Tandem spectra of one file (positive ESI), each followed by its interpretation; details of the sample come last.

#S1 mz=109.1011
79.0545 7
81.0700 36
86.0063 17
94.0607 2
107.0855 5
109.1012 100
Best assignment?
Ion formula C8H13+; adduct and structure open. Observed at 152 s.
Peak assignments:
  109.1012 = precursor
  81.0700 = C6H9+ (loss of C2H4)
  79.0545 = C6H7+ (loss of C2H6)

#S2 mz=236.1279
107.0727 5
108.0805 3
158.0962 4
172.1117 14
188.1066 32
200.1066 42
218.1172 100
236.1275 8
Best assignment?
C13H18NO3+; most likely C13H17NO3 as [M+H]+. No structure assigned. Observed at 114 s.
Peak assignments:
  236.1275 = precursor
  218.1172 = C13H16NO2+ (loss of H2O)
  200.1066 = C13H14NO+ (loss of 2 H2O)
  188.1066 = C12H14NO+ (loss of CH4O2)
  172.1117 = C12H14N+ (loss of CH2O2 + H2O)

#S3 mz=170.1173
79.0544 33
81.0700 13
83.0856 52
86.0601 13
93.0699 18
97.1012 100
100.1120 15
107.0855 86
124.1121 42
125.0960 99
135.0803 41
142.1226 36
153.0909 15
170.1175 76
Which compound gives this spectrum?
Ion formula C9H16NO2+; adduct and structure open. Observed at 121 s.
Peak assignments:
  170.1175 = precursor
  153.0909 = C9H13O2+ (loss of NH3)
  142.1226 = C8H16NO+ (loss of CO)
  135.0803 = C9H11O+ (loss of H2O + NH3)
  125.0960 = C8H13O+ (loss of CH3NO)
  124.1121 = C8H14N+ (loss of CH2O2)
  107.0855 = C8H11+ (loss of CH5NO2)
  100.1120 = C6H14N+ (loss of C3H2O2)
  97.1012 = C7H13+ (loss of C2H3NO2)
  93.0699 = C7H9+ (loss of C2H7NO2)
  86.0601 = C4H8NO+ (loss of C5H8O)
  83.0856 = C6H11+ (loss of C3H5NO2)
  81.0700 = C6H9+ (loss of C3H7NO2)
  79.0544 = C6H7+ (loss of C3H9NO2)
Chance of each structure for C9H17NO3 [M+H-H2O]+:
  10% 9-amino-9-oxononanoic acid, NC(=O)CCCCCCCC(=O)O
  90% not listed

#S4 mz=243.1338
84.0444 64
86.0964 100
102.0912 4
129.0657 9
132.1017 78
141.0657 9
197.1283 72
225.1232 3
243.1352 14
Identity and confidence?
C11H19N2O4+; most likely C11H18N2O4 as [M+H]+. No structure assigned. Observed at 119 s.
Peak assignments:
  243.1352 = precursor
  197.1283 = C10H17N2O2+ (loss of CH2O2)
  141.0657 = C6H9N2O2+
  132.1017 = C6H14NO2+
  129.0657 = C5H9N2O2+
  102.0912 = C5H12NO+
  86.0964 = C5H12N+
  84.0444 = C4H6NO+
Chance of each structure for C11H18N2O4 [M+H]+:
  7% 3-(5-butan-2-yl-3,6-dioxopiperazin-2-yl)propanoic acid, CCC(C)C1NC(=O)C(CCC(=O)O)NC1=O
  6% PyroglutamylIsoleucine, CCC(C)C(NC(=O)C1CCC(=O)N1)C(=O)O
  5% Pyroglutamylleucine, CC(C)CC(NC(=O)C1CCC(=O)N1)C(=O)O
  82% not listed

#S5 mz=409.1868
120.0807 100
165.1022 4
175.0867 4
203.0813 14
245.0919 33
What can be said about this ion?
C22H25N4O4+; most likely C22H24N4O4 as [M+H]+. No structure assigned. Likely class: Carboxylic acids and derivatives. Observed at 162 s.
Peak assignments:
  245.0919 = C13H13N2O3+
  203.0813 = C11H11N2O2+
  175.0867 = C10H11N2O+
  120.0807 = C8H10N+
Chance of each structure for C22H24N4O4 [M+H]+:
  50% NC(=O)C(Cc1ccccc1)NC(=O)CC1NC(=O)C(Cc2ccccc2)NC1=O
  50% not listed

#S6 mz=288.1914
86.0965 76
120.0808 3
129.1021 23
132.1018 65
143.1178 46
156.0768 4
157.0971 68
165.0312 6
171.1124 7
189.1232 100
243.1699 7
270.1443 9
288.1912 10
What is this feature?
C13H26N3O4+; most likely C13H25N3O4 as [M+H]+. No structure assigned. Likely class: Polypeptides. Observed at 107 s.
Peak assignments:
  288.1912 = precursor
  243.1699 = C12H23N2O3+ (loss of CH3NO)
  189.1232 = C8H17N2O3+ (loss of C5H9NO)
  171.1124 = C8H15N2O2+
  157.0971 = C7H13N2O2+
  143.1178 = C7H15N2O+
  132.1018 = C6H14NO2+
  129.1021 = C6H13N2O+
  86.0965 = C5H12N+
Chance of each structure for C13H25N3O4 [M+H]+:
  23% Val-Gly-Leu, CC(C)CC(NC(=O)CNC(=O)C(N)C(C)C)C(=O)O
  16% Val-Gly-Ile, CCC(C)C(NC(=O)CNC(=O)C(N)C(C)C)C(=O)O
  61% not listed

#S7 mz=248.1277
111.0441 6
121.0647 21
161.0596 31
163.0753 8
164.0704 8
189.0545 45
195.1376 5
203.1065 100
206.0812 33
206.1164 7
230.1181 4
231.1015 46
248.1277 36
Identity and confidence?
Ion formula C14H18NO3+; adduct and structure open. Observed at 171 s.
Peak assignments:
  248.1277 = precursor
  231.1015 = C14H15O3+ (loss of NH3)
  206.1164 = C12H16NO2+ (loss of C2H2O)
  206.0812 = C11H12NO3+ (loss of C3H6)
  203.1065 = C13H15O2+ (loss of CH3NO)
  189.0545 = C11H9O3+ (loss of C3H9N)
  164.0704 = C9H10NO2+ (loss of C5H8O)
  163.0753 = C10H11O2+ (loss of C4H7NO)
  161.0596 = C10H9O2+ (loss of C4H9NO)
  121.0647 = C8H9O+
  111.0441 = C6H7O2+

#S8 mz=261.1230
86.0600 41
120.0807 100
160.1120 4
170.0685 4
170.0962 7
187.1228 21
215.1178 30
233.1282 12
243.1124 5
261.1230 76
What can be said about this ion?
Level 3: C14H16N2O3 | [M+H]+ | cyclo(-L-Phe-D-6-Hyp) or isomer | O=C1C(Cc2ccccc2)NC(=O)C2(O)CCCN12. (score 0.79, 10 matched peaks). Observed at 106 s.
Peak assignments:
  261.1230 = precursor
  215.1178 = C13H15N2O+ (loss of CH2O2)
  187.1228 = C12H15N2+ (loss of C2H2O3)
  170.0962 = C12H12N+ (loss of C2H5NO3)
  160.1120 = C11H14N+
  120.0807 = C8H10N+
  86.0600 = C4H8NO+

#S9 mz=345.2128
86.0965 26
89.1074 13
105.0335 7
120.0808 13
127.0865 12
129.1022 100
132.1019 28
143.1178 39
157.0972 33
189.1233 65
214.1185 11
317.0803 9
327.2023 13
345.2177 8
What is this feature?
C15H29N4O5+; most likely C15H28N4O5 as [M+H]+. No structure assigned. Likely class: Polypeptides. Observed at 114 s.
Peak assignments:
  327.2023 = C15H27N4O4+ (loss of H2O)
  214.1185 = C9H16N3O3+
  189.1233 = C8H17N2O3+
  157.0972 = C7H13N2O2+
  143.1178 = C7H15N2O+
  132.1019 = C6H14NO2+
  129.1022 = C6H13N2O+
  127.0865 = C6H11N2O+
  120.0808 = C8H10N+
  105.0335 = C7H5O+
  89.1074 = C4H13N2+
  86.0965 = C5H12N+

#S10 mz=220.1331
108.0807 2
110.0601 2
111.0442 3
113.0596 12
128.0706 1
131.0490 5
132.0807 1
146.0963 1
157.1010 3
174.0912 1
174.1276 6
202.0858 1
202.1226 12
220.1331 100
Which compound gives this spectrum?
C13H18NO2+; most likely C13H17NO2 as [M+H]+. No structure assigned. Observed at 162 s.
Peak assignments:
  220.1331 = precursor
  202.1226 = C13H16NO+ (loss of H2O)
  174.1276 = C12H16N+ (loss of CH2O2)
  174.0912 = C11H12NO+ (loss of C2H6O)
  157.1010 = C12H13+ (loss of CH5NO2)
  146.0963 = C10H12N+ (loss of C3H6O2)
  132.0807 = C9H10N+ (loss of C4H8O2)
  131.0490 = C9H7O+ (loss of C4H11NO)
  128.0706 = C6H10NO2+ (loss of C7H8)
  113.0596 = C6H9O2+
  111.0442 = C6H7O2+
  110.0601 = C6H8NO+
  108.0807 = C7H10N+

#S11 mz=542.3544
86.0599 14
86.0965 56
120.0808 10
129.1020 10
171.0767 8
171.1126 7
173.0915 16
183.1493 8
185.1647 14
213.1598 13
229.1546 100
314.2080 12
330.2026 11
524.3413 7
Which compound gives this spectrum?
C26H48N5O7+; most likely C26H47N5O7 as [M+H]+. No structure assigned. Likely class: Polypeptides. Observed at 144 s.
Peak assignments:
  524.3413 = C26H46N5O6+ (loss of H2O)
  330.2026 = C15H28N3O5+
  314.2080 = C15H28N3O4+
  229.1546 = C11H21N2O3+
  213.1598 = C11H21N2O2+
  185.1647 = C10H21N2O+
  183.1493 = C10H19N2O+
  173.0915 = C7H13N2O3+
  171.1126 = C8H15N2O2+
  171.0767 = C7H11N2O3+
  129.1020 = C6H13N2O+
  120.0808 = C8H10N+
  86.0965 = C5H12N+
  86.0599 = C4H8NO+

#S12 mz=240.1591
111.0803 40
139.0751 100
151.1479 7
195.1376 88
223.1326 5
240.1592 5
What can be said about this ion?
Ion formula C13H22NO3+; adduct and structure open. Observed at 165 s.
Peak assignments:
  240.1592 = precursor
  223.1326 = C13H19O3+ (loss of NH3)
  195.1376 = C12H19O2+ (loss of CH3NO)
  151.1479 = C11H19+ (loss of C2H3NO3)
  139.0751 = C8H11O2+
  111.0803 = C7H11O+

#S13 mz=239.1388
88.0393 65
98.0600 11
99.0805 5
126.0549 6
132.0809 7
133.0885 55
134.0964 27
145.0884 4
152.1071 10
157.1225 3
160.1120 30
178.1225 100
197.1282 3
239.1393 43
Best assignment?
C12H19N2O3+; most likely C12H18N2O3 as [M+H]+. No structure assigned. Observed at 107 s.
Peak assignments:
  239.1393 = precursor
  178.1225 = C11H16NO+ (loss of CH3NO2)
  160.1120 = C11H14N+ (loss of CH5NO3)
  152.1071 = C9H14NO+ (loss of C3H5NO2)
  134.0964 = C9H12N+
  132.0809 = C9H10N+
  126.0549 = C6H8NO2+
  99.0805 = C6H11O+
  98.0600 = C5H8NO+
  88.0393 = C3H6NO2+
Chance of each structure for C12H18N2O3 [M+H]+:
  10% Cc1cccc(N(CCO)CCOC(N)=O)c1 (in silico)
  5% Cc1cc2c(n1CCOC(N)=O)CCCC2O
  85% not listed

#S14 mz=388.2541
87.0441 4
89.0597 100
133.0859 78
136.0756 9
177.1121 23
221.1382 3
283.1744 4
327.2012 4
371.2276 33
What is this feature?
C16H34O9, seen as [M+NH4]+; assigned to Octaethylene glycol, OCCOCCOCCOCCOCCOCCOCCOCCO. Likely class: Organooxygen compounds. Observed at 115 s.
Peak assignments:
  371.2276 = C16H35O9+ (loss of NH3)
  283.1744 = C12H27O7+
  177.1121 = C8H17O4+
  133.0859 = C6H13O3+
  89.0597 = C4H9O2+
  87.0441 = C4H7O2+
Chance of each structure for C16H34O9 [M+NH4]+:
  91% Octaethylene glycol, OCCOCCOCCOCCOCCOCCOCCOCCO
  9% not listed

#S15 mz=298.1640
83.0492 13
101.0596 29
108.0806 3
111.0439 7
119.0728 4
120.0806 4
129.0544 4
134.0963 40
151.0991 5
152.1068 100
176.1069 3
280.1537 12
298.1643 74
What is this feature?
C15H24NO5+; most likely C15H23NO5 as [M+H]+. No structure assigned. Observed at 114 s.
Peak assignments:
  298.1643 = precursor
  280.1537 = C15H22NO4+ (loss of H2O)
  152.1068 = C9H14NO+
  134.0963 = C9H12N+
  129.0544 = C6H9O3+
  111.0439 = C6H7O2+
  101.0596 = C5H9O2+
  83.0492 = C5H7O+

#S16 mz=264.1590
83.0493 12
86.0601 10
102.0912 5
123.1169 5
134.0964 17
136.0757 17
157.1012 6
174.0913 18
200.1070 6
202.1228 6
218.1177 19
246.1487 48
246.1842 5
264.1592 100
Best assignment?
C15H22NO3+; most likely C15H21NO3 as [M+H]+. No structure assigned. Observed at 158 s.
Peak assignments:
  264.1592 = precursor
  246.1487 = C15H20NO2+ (loss of H2O)
  218.1177 = C13H16NO2+ (loss of C2H6O)
  202.1228 = C13H16NO+ (loss of C2H6O2)
  200.1070 = C13H14NO+ (loss of C2H8O2)
  174.0913 = C11H12NO+ (loss of C4H10O2)
  157.1012 = C12H13+
  136.0757 = C8H10NO+
  134.0964 = C9H12N+
  123.1169 = C9H15+
  102.0912 = C5H12NO+
  86.0601 = C4H8NO+
  83.0493 = C5H7O+

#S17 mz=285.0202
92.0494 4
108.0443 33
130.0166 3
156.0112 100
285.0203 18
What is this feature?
Level 2: Sulfachloropyridazine | C10H9ClN4O2S | [M+H]+ | Nc1ccc(S(=O)(=O)Nc2ccc(Cl)nn2)cc1. (Benzenoids / Benzene and substituted derivatives). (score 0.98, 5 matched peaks). Observed at 141 s.
Peak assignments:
  285.0203 = precursor
  156.0112 = C6H6NO2S+
  130.0166 = C4H5ClN3+
  108.0443 = C6H6NO+
  92.0494 = C6H6N+

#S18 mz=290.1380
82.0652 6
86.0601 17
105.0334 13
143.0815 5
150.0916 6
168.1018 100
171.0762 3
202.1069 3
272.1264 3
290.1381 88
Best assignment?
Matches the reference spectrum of Benzoylecgonine. Formula C16H19NO4, ion [M+H]+, structure CN1C2CCC1C(C(=O)O)C(OC(=O)c1ccccc1)C2. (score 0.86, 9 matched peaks). Observed at 119 s.
Peak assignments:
  290.1381 = precursor
  168.1018 = C9H14NO2+
  150.0916 = C9H12NO+
  105.0334 = C7H5O+ benzoyl
  82.0652 = C5H8N+

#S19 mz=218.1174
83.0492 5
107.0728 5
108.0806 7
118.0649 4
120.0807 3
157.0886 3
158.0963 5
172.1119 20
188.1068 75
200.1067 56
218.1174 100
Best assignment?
Ion formula C13H16NO2+; adduct and structure open. Observed at 133 s.
Peak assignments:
  218.1174 = precursor
  200.1067 = C13H14NO+ (loss of H2O)
  188.1068 = C12H14NO+ (loss of CH2O)
  172.1119 = C12H14N+ (loss of CH2O2)
  158.0963 = C11H12N+ (loss of C2H4O2)
  120.0807 = C8H10N+ (loss of C5H6O2)
  118.0649 = C8H8N+
  108.0806 = C7H10N+
  83.0492 = C5H7O+

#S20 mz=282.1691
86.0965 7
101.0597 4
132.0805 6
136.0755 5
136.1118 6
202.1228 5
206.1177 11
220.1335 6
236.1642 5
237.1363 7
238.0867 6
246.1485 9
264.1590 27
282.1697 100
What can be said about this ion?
C15H24NO4+; most likely C15H23NO4 as [M+H]+. No structure assigned. Observed at 113 s.
Peak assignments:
  282.1697 = precursor
  264.1590 = C15H22NO3+ (loss of H2O)
  246.1485 = C15H20NO2+ (loss of 2 H2O)
  237.1363 = C13H19NO3+•
  236.1642 = C14H22NO2+ (loss of CH2O2)
  220.1335 = C13H18NO2+ (loss of C2H6O2)
  206.1177 = C12H16NO2+ (loss of C3H8O2)
  202.1228 = C13H16NO+ (loss of C2H8O3)
  136.1118 = C9H14N+
  136.0755 = C8H10NO+
  132.0805 = C9H10N+
  101.0597 = C5H9O2+
  86.0965 = C5H12N+
Chance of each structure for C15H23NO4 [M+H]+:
  20% O=C(O)CCCCc1ccc(N(CCO)CCO)cc1 (in silico)
  80% not listed

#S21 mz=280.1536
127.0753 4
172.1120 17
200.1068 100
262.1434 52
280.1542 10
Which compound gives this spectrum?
Ion formula C15H22NO4+; adduct and structure open. Observed at 138 s.
Peak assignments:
  280.1542 = precursor
  262.1434 = C15H20NO3+ (loss of H2O)
  200.1068 = C13H14NO+ (loss of C2H8O3)
  172.1120 = C12H14N+

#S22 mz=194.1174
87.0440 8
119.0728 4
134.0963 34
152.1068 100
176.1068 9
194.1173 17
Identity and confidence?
C11H16NO2+; most likely C11H15NO2 as [M+H]+. No structure assigned. Observed at 154 s.
Peak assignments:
  194.1173 = precursor
  176.1068 = C11H14NO+ (loss of H2O)
  152.1068 = C9H14NO+ (loss of C2H2O)
  134.0963 = C9H12N+ (loss of C2H4O2)
  87.0440 = C4H7O2+

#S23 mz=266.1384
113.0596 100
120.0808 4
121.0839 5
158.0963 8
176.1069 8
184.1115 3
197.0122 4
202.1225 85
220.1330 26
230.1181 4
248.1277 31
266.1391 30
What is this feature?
Ion formula C14H20NO4+; adduct and structure open. Observed at 142 s.
Peak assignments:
  266.1391 = precursor
  248.1277 = C14H18NO3+ (loss of H2O)
  220.1330 = C13H18NO2+ (loss of CH2O2)
  202.1225 = C13H16NO+ (loss of CH2O2 + H2O)
  176.1069 = C11H14NO+ (loss of C3H6O3)
  158.0963 = C11H12N+
  113.0596 = C6H9O2+

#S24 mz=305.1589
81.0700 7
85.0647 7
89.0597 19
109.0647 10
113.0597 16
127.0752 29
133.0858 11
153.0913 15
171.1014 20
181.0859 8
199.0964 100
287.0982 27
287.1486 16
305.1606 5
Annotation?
Best ion formula, uncertain: C14H25O7+. Observed at 153 s.
Peak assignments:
  305.1606 = precursor
  287.1486 = C14H23O6+ (loss of H2O)
  199.0964 = C10H15O4+
  171.1014 = C9H15O3+
  153.0913 = C9H13O2+
  133.0858 = C6H13O3+
  127.0752 = C7H11O2+
  113.0597 = C6H9O2+
  109.0647 = C7H9O+
  89.0597 = C4H9O2+
  85.0647 = C5H9O+
  81.0700 = C6H9+

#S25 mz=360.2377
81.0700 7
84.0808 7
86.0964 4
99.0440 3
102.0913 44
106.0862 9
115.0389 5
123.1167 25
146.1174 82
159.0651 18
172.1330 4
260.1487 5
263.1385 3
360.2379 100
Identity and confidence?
C18H34NO6+; most likely C18H33NO6 as [M+H]+. No structure assigned. Observed at 114 s.
Peak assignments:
  360.2379 = precursor
  260.1487 = C12H22NO5+
  172.1330 = C9H18NO2+
  159.0651 = C7H11O4+
  146.1174 = C7H16NO2+
  123.1167 = C9H15+
  115.0389 = C5H7O3+
  106.0862 = C4H12NO2+
  102.0913 = C5H12NO+
  99.0440 = C5H7O2+
  86.0964 = C5H12N+
  84.0808 = C5H10N+
  81.0700 = C6H9+
Chance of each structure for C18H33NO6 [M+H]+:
  4% COC(=O)CCC(=O)OC1CC(C)(C)N(OCC(C)(C)O)C(C)(C)C1
  3% CC(C)(O)CON1C(C)(C)CC(OC(=O)CCCC(=O)O)CC1(C)C
  3% CC1(C)CC(O)CC(C)(C)N1CCOCCOC(=O)CCCC(=O)O (in silico)
  90% not listed

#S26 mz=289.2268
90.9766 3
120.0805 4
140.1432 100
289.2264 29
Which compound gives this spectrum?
C18H28N2O, seen as [M+H]+; assigned to Bupivacaine, CCCCN1CCCCC1C(=O)Nc1c(C)cccc1C. Likely class: Carboxylic acids and derivatives. Observed at 162 s.
Peak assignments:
  289.2264 = precursor
  140.1432 = C9H18N+
Chance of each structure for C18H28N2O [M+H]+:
  96% Bupivacaine, CCCCN1CCCCC1C(=O)Nc1c(C)cccc1C
  4% not listed

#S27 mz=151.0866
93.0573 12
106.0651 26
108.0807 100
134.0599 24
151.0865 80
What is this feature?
C8H11N2O+; most likely C8H10N2O as [M+H]+. No structure assigned. Likely class: Benzene and substituted derivatives. Observed at 129 s.
Peak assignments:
  151.0865 = precursor
  134.0599 = C8H8NO+ (loss of NH3)
  108.0807 = C7H10N+ (loss of HNCO)
  106.0651 = C7H8N+ (loss of CH3NO)
  93.0573 = C6H7N+•
Chance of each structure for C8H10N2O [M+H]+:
  16% (4-methylphenyl)urea, Cc1ccc(NC(N)=O)cc1
  5% (3-methylphenyl)urea, Cc1cccc(NC(N)=O)c1
  5% (2-methylphenyl)urea, Cc1ccccc1NC(N)=O
  74% not listed

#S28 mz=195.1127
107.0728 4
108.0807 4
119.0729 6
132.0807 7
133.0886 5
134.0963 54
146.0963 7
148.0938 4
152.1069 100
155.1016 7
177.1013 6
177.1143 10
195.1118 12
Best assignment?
C10H15N2O2+; most likely C10H14N2O2 as [M+H]+. No structure assigned. Observed at 123 s.
Peak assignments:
  195.1118 = precursor
  177.1013 = C10H13N2O+ (loss of H2O)
  152.1069 = C9H14NO+ (loss of HNCO)
  134.0963 = C9H12N+ (loss of CH3NO2)
  132.0807 = C9H10N+ (loss of CH5NO2)
  108.0807 = C7H10N+ (loss of C3H5NO2)
Chance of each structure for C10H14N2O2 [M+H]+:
  37% 1-(2-hydroxyethyl)-1-(4-methylphenyl)urea, Cc1ccc(N(CCO)C(N)=O)cc1
  9% Cc1cccc(N(CCO)C(N)=O)c1 (in silico)
  7% 1-(2-hydroxyethyl)-1-(2-methylphenyl)urea, Cc1ccccc1N(CCO)C(N)=O
  47% not listed

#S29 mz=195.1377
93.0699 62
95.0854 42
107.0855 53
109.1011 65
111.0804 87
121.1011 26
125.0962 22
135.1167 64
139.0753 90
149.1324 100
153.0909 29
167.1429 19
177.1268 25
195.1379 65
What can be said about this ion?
Ion formula C12H19O2+; adduct and structure open. Observed at 166 s.
Peak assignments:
  195.1379 = precursor
  177.1268 = C12H17O+ (loss of H2O)
  167.1429 = C11H19O+ (loss of CO)
  153.0909 = C9H13O2+ (loss of C3H6)
  149.1324 = C11H17+ (loss of CH2O2)
  139.0753 = C8H11O2+ (loss of C4H8)
  135.1167 = C10H15+ (loss of C2H4O2)
  125.0962 = C8H13O+ (loss of C4H6O)
  121.1011 = C9H13+ (loss of C3H6O2)
  111.0804 = C7H11O+ (loss of C5H8O)
  109.1011 = C8H13+ (loss of C4H6O2)
  107.0855 = C8H11+ (loss of C4H8O2)
  95.0854 = C7H11+
  93.0699 = C7H9+

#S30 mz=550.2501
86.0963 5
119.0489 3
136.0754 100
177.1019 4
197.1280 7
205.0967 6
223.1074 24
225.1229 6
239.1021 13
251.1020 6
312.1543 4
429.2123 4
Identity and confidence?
C25H36N5O9+; most likely C25H35N5O9 as [M+H]+. No structure assigned. Observed at 125 s.
Peak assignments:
  251.1020 = C12H15N2O4+
  239.1021 = C11H15N2O4+
  225.1229 = C11H17N2O3+
  223.1074 = C11H15N2O3+
  205.0967 = C11H13N2O2+
  197.1280 = C10H17N2O2+
  136.0754 = C8H10NO+
  86.0963 = C5H12N+
Chance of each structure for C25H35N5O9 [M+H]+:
  12% CC(C)CC(NC(=O)C1CCC(=O)N1)C(=O)NC(CO)C(=O)NC(Cc1ccc(O)cc1)C(=O)NCC(=O)O (in silico)
  4% CCC(C)C(NC(=O)C1CCC(=O)N1)C(=O)NC(CO)C(=O)NC(Cc1ccc(O)cc1)C(=O)NCC(=O)O (in silico)
  84% not listed

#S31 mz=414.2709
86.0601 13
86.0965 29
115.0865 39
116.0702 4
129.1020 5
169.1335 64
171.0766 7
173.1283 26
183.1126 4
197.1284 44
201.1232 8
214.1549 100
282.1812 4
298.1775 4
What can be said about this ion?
C19H36N5O5+; most likely C19H35N5O5 as [M+H]+. No structure assigned. Likely class: Polypeptides. Observed at 108 s.
Peak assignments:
  282.1812 = C14H24N3O3+
  214.1549 = C10H20N3O2+
  201.1232 = C9H17N2O3+
  197.1284 = C10H17N2O2+
  173.1283 = C8H17N2O2+
  171.0766 = C7H11N2O3+
  169.1335 = C9H17N2O+
  129.1020 = C6H13N2O+
  116.0702 = C5H10NO2+
  115.0865 = C5H11N2O+
  86.0965 = C5H12N+
  86.0601 = C4H8NO+

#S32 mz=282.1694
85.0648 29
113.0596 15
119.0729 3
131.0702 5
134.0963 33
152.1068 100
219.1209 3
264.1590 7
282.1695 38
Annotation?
Best ion formula, uncertain: C15H24NO4+. Observed at 133 s.
Peak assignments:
  282.1695 = precursor
  264.1590 = C15H22NO3+ (loss of H2O)
  152.1068 = C9H14NO+
  134.0963 = C9H12N+
  131.0702 = C6H11O3+
  113.0596 = C6H9O2+
  85.0648 = C5H9O+

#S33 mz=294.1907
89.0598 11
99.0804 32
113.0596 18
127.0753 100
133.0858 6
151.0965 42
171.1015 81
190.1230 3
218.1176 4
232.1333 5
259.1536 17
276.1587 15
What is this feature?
C13H28NO6+; most likely C13H24O6 as [M+NH4]+. No structure assigned. Observed at 142 s.
Peak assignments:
  259.1536 = C13H23O5+ (loss of H2O + NH3)
  151.0965 = C6H15O4+
  133.0858 = C6H13O3+
  127.0753 = C7H11O2+
  113.0596 = C6H9O2+
  99.0804 = C6H11O+
  89.0598 = C4H9O2+
Chance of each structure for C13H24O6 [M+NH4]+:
  17% CC(=O)CCCCC(=O)OCCOCCOCCO (in silico)
  83% not listed

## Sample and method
Species: Homo sapiens
MS platform: Q Exactive
This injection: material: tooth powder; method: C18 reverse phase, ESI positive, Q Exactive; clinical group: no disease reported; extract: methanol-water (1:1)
Dataset: phase2 1000 teeth
